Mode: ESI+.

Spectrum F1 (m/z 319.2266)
Big peaks: 81.0700 [C6H9+],159.1168 [C12H15+ (C8H16O3 lost)],209.1325,251.1794 [C19H23+ (CH8O3 lost)],273.1117,301.2155 [C20H29O2+ (H2O lost)],319.2261 [precursor]. Mid-size peaks: 95.0856 [C7H11+],107.0855 [C8H11+],109.1011 [C8H13+],121.1011 [C9H13+ (C11H18O3 lost)],123.1168 [C9H15+ (C11H16O3 lost)],131.0853 [C10H11+ (C10H20O3 lost)],135.0803 [C9H11O+ (C11H20O2 lost)],145.1011 [C11H13+ (C9H18O3 lost)],147.0806 [C10H11O+ (C10H20O2 lost)],173.1322 [C13H17+ (C7H14O3 lost)],175.1116 [C12H15O+ (C8H16O2 lost)],185.1325 [C14H17+ (C6H14O3 lost)],193.0497,203.1431 [C14H19O+ (C6H12O2 lost)],203.1791 [C15H23+ (C5H8O3 lost)],227.1790 [C17H23+ (C3H8O3 lost)],241.1954 [C18H25+ (C2H6O3 lost)],245.1167,269.1898 [C19H25O+ (CH6O2 lost)],283.2048 [C20H27O+ (2 H2O lost)],300.2677.
Result: Ion formula C20H31O3+; adduct and structure open. Retention time: 9.3 min.
Chance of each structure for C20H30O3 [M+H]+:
C=C1C2CCC3C4(C)CCCC(C(=O)OC)C4CCC3(C2)C1O, p=0.06
COC1CC(=O)C2C3CC4CCC5(CCCC5)C3(C)C4(C)C12O, p=0.05
COC1C=C2CC(O)CCC2(C)C2CCC3(C)C(O)=CCC3C12, p=0.03
other, p=0.86

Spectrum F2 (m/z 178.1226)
Big peaks: 119.0492 [C8H7O+ (C3H9N lost)],178.1228 [precursor]. Mid-size peaks: 58.0656 [C3H8N+ (C8H8O lost)],91.0543 [C7H7+ (C4H9NO lost)],128.9509. Small peaks: 88.0215,120.0526,146.9616.
Result: Ion formula C11H16NO+; adduct and structure open. Likely class: Benzene and substituted derivatives. Retention time: 10.2 min.
Chance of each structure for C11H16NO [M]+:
(3-formylphenyl)methyl-trimethylazanium, C[N+](C)(C)Cc1cccc(C=O)c1, p=0.34
(2-formylphenyl)methyl-trimethylazanium, C[N+](C)(C)Cc1ccccc1C=O, p=0.27
trimethyl(phenacyl)azanium, C[N+](C)(C)CC(=O)c1ccccc1, p=0.16
(4-formylphenyl)methyl-trimethylazanium, C[N+](C)(C)Cc1ccc(C=O)cc1, p=0.04
other, p=0.19

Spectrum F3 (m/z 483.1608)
Big peaks: 157.0473 [C5H10NaO4+],227.0704 [C14H11O3+],249.0520 [C14H10NaO3+]. Mid-size peaks: 228.0748. Small peaks: 83.0495,250.0569.
Result: C24H28NaO9+; most likely C24H28O9 as [M+Na]+. No structure assigned. Retention time: 9.1 min.

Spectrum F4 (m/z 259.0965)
Big peaks: 95.0492 [C6H7O+ (C9H8O3 lost)],185.0961 [C13H13O+ (C2H2O3 lost)],203.1066 [C13H15O2+ (C2O2 lost)],213.0912 [C14H13O2+ (CH2O2 lost)],231.1014 [C14H15O3+ (CO lost)],241.0861 [C15H13O3+ (H2O lost)],259.0962 [precursor]. Mid-size peaks: 67.0546 [C5H7+ (C10H8O4 lost)],107.0492 [C7H7O+ (C8H8O3 lost)],109.0649 [C7H9O+ (C8H6O3 lost)],119.0494 [C8H7O+ (C7H8O3 lost)],129.0698 [C10H9+ (C5H6O4 lost)],142.0778 [C11H10+•],143.0856 [C11H11+ (C4H4O4 lost)],149.0235 [C8H5O3+ (C7H10O lost)],157.1012 [C12H13+ (C3H2O4 lost)],161.0598 [C10H9O2+ (C5H6O2 lost)],161.0961 [C11H13O+ (C4H2O3 lost)],167.0859 [C13H11+ (C2H4O4 lost)],171.0806 [C12H11O+ (C3H4O3 lost)],175.0751 [C11H11O2+ (C4H4O2 lost)],175.1114 [C12H15O+ (C3O3 lost)],189.0546 [C11H9O3+ (C4H6O lost)],189.0910 [C12H13O2+ (C3H2O2 lost)],195.0818,199.0751 [C13H11O2+ (C2H4O2 lost)],203.0708 [C12H11O3+ (C3H4O lost)],217.0858 [C13H13O3+ (C2H2O lost)].
Result: Ion formula C15H15O4+; adduct and structure open. Retention time: 9.9 min.

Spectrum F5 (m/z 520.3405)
Big peaks: 184.0734 [C5H15NO4P+],221.1175 [C13H17O3+]. Mid-size peaks: 86.0965 [C5H12N+],137.0598 [C8H9O2+],151.0391 [C8H7O3+],151.0756 [C9H11O2+],163.0756 [C10H11O2+],165.0914 [C10H13O2+],171.0807 [C12H11O+],175.0755 [C11H11O2+],177.0908 [C11H13O2+],178.0991,203.1066 [C13H15O2+],241.1229 [C16H17O2+],259.1327 [C16H19O3+]. Small peaks: 107.0492,124.9999 [C2H6O4P+],145.0650,153.0546 [C8H9O3+],162.0679,188.0835.
Result: Ion formula C26H51NO7P+; adduct and structure open. Retention time: 10.3 min.

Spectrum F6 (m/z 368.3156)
Big peaks: 69.0701 [C5H9+],81.0701 [C6H9+],93.0701 [C7H9+],95.0857 [C7H11+],107.0855 [C8H11+],109.1012 [C8H13+],121.1015 [C9H13+],133.1012 [C10H13+],135.1170 [C10H15+],147.1167 [C11H15+],223.0260,281.0690,299.0803,351.1700. Mid-size peaks: 86.0967,88.9526,105.0700 [C8H9+],112.0754,119.0854 [C9H11+],123.1166 [C9H15+],127.1117 [C8H15O+],161.0598,161.1323 [C12H17+],170.0129,175.1480 [C13H19+ (C9H23NO3 lost)],195.0312,201.0183,305.2472 [C20H33O2+ (C2H9NO lost)].
Result: C22H42NO3+; most likely C22H38O3 as [M+NH4]+. No structure assigned. Retention time: 9.8 min.

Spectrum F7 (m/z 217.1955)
Big peaks: 69.0702 [C5H9+ (C11H16 lost)],81.0701 [C6H9+ (C10H16 lost)],95.0855 [C7H11+ (C9H14 lost)],107.0856 [C8H11+ (C8H14 lost)],109.1012 [C8H13+ (C8H12 lost)],119.0855 [C9H11+ (C7H14 lost)],121.1013 [C9H13+ (C7H12 lost)],123.1169 [C9H15+ (C7H10 lost)],133.1011 [C10H13+ (C6H12 lost)],147.0804,147.1169 [C11H15+ (C5H10 lost)],161.1326 [C12H17+ (C4H8 lost)],217.1951 [precursor]. Mid-size peaks: 55.0548 [C4H7+ (C12H18 lost)],79.0545 [C6H7+ (C10H18 lost)],83.0856 [C6H11+ (C10H14 lost)],91.0543 [C7H7+ (C9H18 lost)],93.0700 [C7H9+ (C9H16 lost)],97.0282,105.0699 [C8H9+ (C8H16 lost)],128.9512,135.1171 [C10H15+ (C6H10 lost)],145.0650,145.1015 [C11H13+ (C5H12 lost)],151.0393,175.1483 [C13H19+ (C3H6 lost)],176.9722,194.9823.
Result: Ion formula C16H25+; adduct and structure open. Retention time: 9.8 min.

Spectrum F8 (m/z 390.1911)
Big peaks: 83.0493 [C5H7O+],187.0392 [C11H7O3+],227.0705 [C14H11O3+ (C7H17NO3 lost)]. Mid-size peaks: 55.0547 [C4H7+],149.0234 [C8H5O3+],199.0753 [C13H11O2+ (C8H17NO4 lost)],203.0341 [C11H7O4+ (C10H21NO2 lost)],203.0706 [C12H11O3+ (C9H17NO3 lost)],228.0739,245.0812 [C14H13O4+ (C7H15NO2 lost)],327.1228 [C19H19O5+ (C2H9NO lost)].
Result: C21H28NO6+; most likely C21H24O6 as [M+NH4]+. No structure assigned. Retention time: 9.3 min.
Chance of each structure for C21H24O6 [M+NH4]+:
CC=C(C)C(=O)OC1C(OCC)c2c(ccc3ccc(=O)oc23)OC1(C)C, p=0.36
CCOC1c2c(ccc3ccc(=O)oc23)OC(C)(C)C1OC(=O)C=C(C)C (in silico), p=0.03
other, p=0.61

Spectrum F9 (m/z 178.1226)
Big peaks: 119.0492 [C8H7O+ (C3H9N lost)],178.1227 [precursor]. Mid-size peaks: 58.0656 [C3H8N+ (C8H8O lost)],91.0542 [C7H7+ (C4H9NO lost)]. Small peaks: 59.0735,120.0525,128.9507,146.9613,155.9746.
Result: Ion formula C11H16NO+; adduct and structure open. Retention time: 10.4 min.
Chance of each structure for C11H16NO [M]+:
(3-formylphenyl)methyl-trimethylazanium, C[N+](C)(C)Cc1cccc(C=O)c1, p=0.34
(2-formylphenyl)methyl-trimethylazanium, C[N+](C)(C)Cc1ccccc1C=O, p=0.27
trimethyl(phenacyl)azanium, C[N+](C)(C)CC(=O)c1ccccc1, p=0.16
(4-formylphenyl)methyl-trimethylazanium, C[N+](C)(C)Cc1ccc(C=O)cc1, p=0.04
other, p=0.19

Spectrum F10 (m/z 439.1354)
Big peaks: 439.1363 [precursor]. Mid-size peaks: 83.0492 [C5H7O+],207.0992 [C10H16NaO3+],238.9950,254.0184 [C12H7NaO5+•],255.0259 [C12H8NaO5+ (C10H16O3 lost)],339.0842 [C17H16NaO6+ (C5H8O2 lost)]. Small peaks: 55.0547 [C4H7+],167.1066,185.1172 [C10H17O3+],193.0835 [C9H14NaO3+],208.1029,239.9985,256.0291,340.0869.
Result: Ion formula C22H24NaO8+; adduct and structure open. Retention time: 8.9 min.

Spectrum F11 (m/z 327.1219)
Big peaks: 227.0705 [C14H11O3+ (C5H8O2 lost)]. Mid-size peaks: 55.0547 [C4H7+],83.0493 [C5H7O+],199.0389 [C12H7O3+ (C7H12O2 lost)],228.0738. Small peaks: 199.0752 [C13H11O2+ (C6H8O3 lost)],327.1228 [precursor].
Result: Ion formula C19H19O5+; adduct and structure open. Retention time: 9.3 min.

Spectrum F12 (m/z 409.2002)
Big peaks: 251.0702 [C16H11O3+ (C9H18O2 lost)],269.0805 [C16H13O4+ (C9H16O lost)]. Mid-size peaks: 252.0742,291.0648,350.9952,364.9740,369.0063,373.1783 [C25H25O3+ (2 H2O lost)],391.1908 [C25H27O4+ (H2O lost)],409.2017 [precursor]. Small peaks: 121.1016,235.0766,270.0853.
Result: Ion formula C25H29O5+; adduct and structure open. Retention time: 10.1 min.

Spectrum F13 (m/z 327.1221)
Big peaks: 55.0547 [C4H7+],83.0493 [C5H7O+]. Mid-size peaks: 227.0705 [C14H11O3+ (C5H8O2 lost)],327.1223 [precursor]. Small peaks: 163.0389 [C9H7O3+ (C10H12O2 lost)],165.0911,215.0707.
Result: Ion formula C19H19O5+; adduct and structure open. Retention time: 9.1 min.

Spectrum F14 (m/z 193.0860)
Big peaks: 105.0700 [C8H9+ (C3H4O3 lost)],118.0414 [C8H6O+•],124.0520 [C7H8O2+•],133.0649 [C9H9O+ (C2H4O2 lost)],150.0678 [C9H10O2+•],165.0912 [C10H13O2+ (CO lost)],193.0860 [precursor]. Mid-size peaks: 58.0657,79.0545 [C6H7+ (C5H6O3 lost)],91.0542 [C7H7+ (C4H6O3 lost)],103.0542 [C8H7+ (C3H6O3 lost)],109.0649 [C7H9O+ (C4H4O2 lost)],120.0572,121.0652 [C8H9O+ (C3H4O2 lost)],122.0727,134.0721,135.0443 [C8H7O2+ (C3H6O lost)],135.0806 [C9H11O+ (C2H2O2 lost)],137.0600 [C8H9O2+ (C3H4O lost)],151.0758 [C9H11O2+ (C2H2O lost)],161.0600 [C10H9O2+ (CH4O lost)]. Small peaks: 57.0340 [C3H5O+ (C8H8O2 lost)],95.0492,107.0492 [C7H7O+ (C4H6O2 lost)],109.0285,115.0541 [C9H7+ (C2H6O3 lost)],119.0490 [C8H7O+ (C3H6O2 lost)],149.0600.
Result: Ion formula C11H13O3+; adduct and structure open. Retention time: 10.3 min.

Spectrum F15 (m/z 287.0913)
Big peaks: 203.0340 [C11H7O4+ (C5H8O lost)]. Mid-size peaks: 65.0390 [C5H5+],67.0546 [C5H7+],85.0649 [C5H9O+],201.0183,204.0374. Small peaks: 227.0707,269.0805 [C16H13O4+ (H2O lost)].
Result: Ion formula C16H15O5+; adduct and structure open. Retention time: 9.5 min.

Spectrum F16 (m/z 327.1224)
Big peaks: 297.0753 [C17H13O5+ (C2H6 lost)],327.1226 [precursor]. Mid-size peaks: 279.0648 [C17H11O4+ (C2H8O lost)],312.0989 [C18H16O5+•]. Small peaks: 163.0389 [C9H7O3+ (C10H12O2 lost)],251.0704 [C16H11O3+ (C3H8O2 lost)],254.0572,265.0852 [C17H13O3+ (C2H6O2 lost)],266.0928,269.0439,280.0689,281.0806 [C17H13O4+ (C2H6O lost)],282.0522,283.0959 [C17H15O4+ (C2H4O lost)],293.0809,298.0782,311.0889.
Result: Ion formula C19H19O5+; adduct and structure open. Retention time: 9.6 min.

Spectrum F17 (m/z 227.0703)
Big peaks: 227.0704 [precursor]. Mid-size peaks: 199.0389 [C12H7O3+ (C2H4 lost)],199.0753 [C13H11O2+ (CO lost)]. Small peaks: 128.0620 [C10H8+•],129.0697 [C10H9+ (C4H2O3 lost)],143.0855 [C11H11+ (C3O3 lost)],153.0697 [C12H9+ (C2H2O3 lost)],155.0856 [C12H11+ (C2O3 lost)],159.0441 [C10H7O2+ (C4H4O lost)],163.9403,171.0447 [C11H7O2+ (C3H4O lost)],171.0805 [C12H11O+ (C2O2 lost)],181.0648 [C13H9O+ (CH2O2 lost)],184.0520 [C12H8O2+•],185.0593 [C12H9O2+ (C2H2O lost)],200.0428,200.0789,212.0463.
Result: Ion formula C14H11O3+; adduct and structure open. Retention time: 9.3 min.

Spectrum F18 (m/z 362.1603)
Big peaks: 83.0493 [C5H7O+]. Mid-size peaks: 55.0547 [C4H7+],203.0703 [C12H11O3+ (C7H13NO3 lost)],227.0703 [C14H11O3+ (C5H13NO3 lost)],327.1223 [C19H19O5+ (H2O + NH3 lost)]. Small peaks: 245.0807 [C14H13O4+ (C5H11NO2 lost)],328.1265.
Result: C19H24NO6+; most likely C19H20O6 as [M+NH4]+. No structure assigned. Retention time: 9.0 min.
Chance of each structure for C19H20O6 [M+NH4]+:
CC=C(C)C(=O)OC1c2c(ccc3ccc(=O)oc23)OC1C(C)(C)O, p=0.07
CC(C)=CC(=O)OC1C(O)c2c(ccc3ccc(=O)oc23)OC1(C)C, p=0.07
CC(C)=CC(=O)OC1c2c(ccc3ccc(=O)oc23)OC(C)(C)C1O, p=0.04
other, p=0.82

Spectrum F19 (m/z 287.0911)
Big peaks: 203.0339 [C11H7O4+ (C5H8O lost)]. Mid-size peaks: 67.0546 [C5H7+],85.0649 [C5H9O+],201.0180,204.0372. Small peaks: 65.0389 [C5H5+],269.0803 [C16H13O4+ (H2O lost)].
Result: Ion formula C16H15O5+; adduct and structure open. Retention time: 9.7 min.

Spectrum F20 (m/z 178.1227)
Big peaks: 119.0492 [C8H7O+ (C3H9N lost)],178.1227 [precursor]. Mid-size peaks: 58.0656 [C3H8N+ (C8H8O lost)],91.0542 [C7H7+ (C4H9NO lost)],128.9507. Small peaks: 120.0524,146.9612.
Result: Ion formula C11H16NO+; adduct and structure open. Retention time: 9.7 min.
Chance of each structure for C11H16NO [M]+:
(3-formylphenyl)methyl-trimethylazanium, C[N+](C)(C)Cc1cccc(C=O)c1, p=0.34
(2-formylphenyl)methyl-trimethylazanium, C[N+](C)(C)Cc1ccccc1C=O, p=0.27
trimethyl(phenacyl)azanium, C[N+](C)(C)CC(=O)c1ccccc1, p=0.16
(4-formylphenyl)methyl-trimethylazanium, C[N+](C)(C)Cc1ccc(C=O)cc1, p=0.04
other, p=0.19

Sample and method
Acquired on: Q-Exactive plus
Preparation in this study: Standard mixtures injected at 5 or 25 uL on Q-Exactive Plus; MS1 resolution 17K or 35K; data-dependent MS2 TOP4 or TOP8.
Material: NIH standard mixture
Method: MS1 resolution 17K, TOP8
Run type: standard
Dose: concentration level 1
Project: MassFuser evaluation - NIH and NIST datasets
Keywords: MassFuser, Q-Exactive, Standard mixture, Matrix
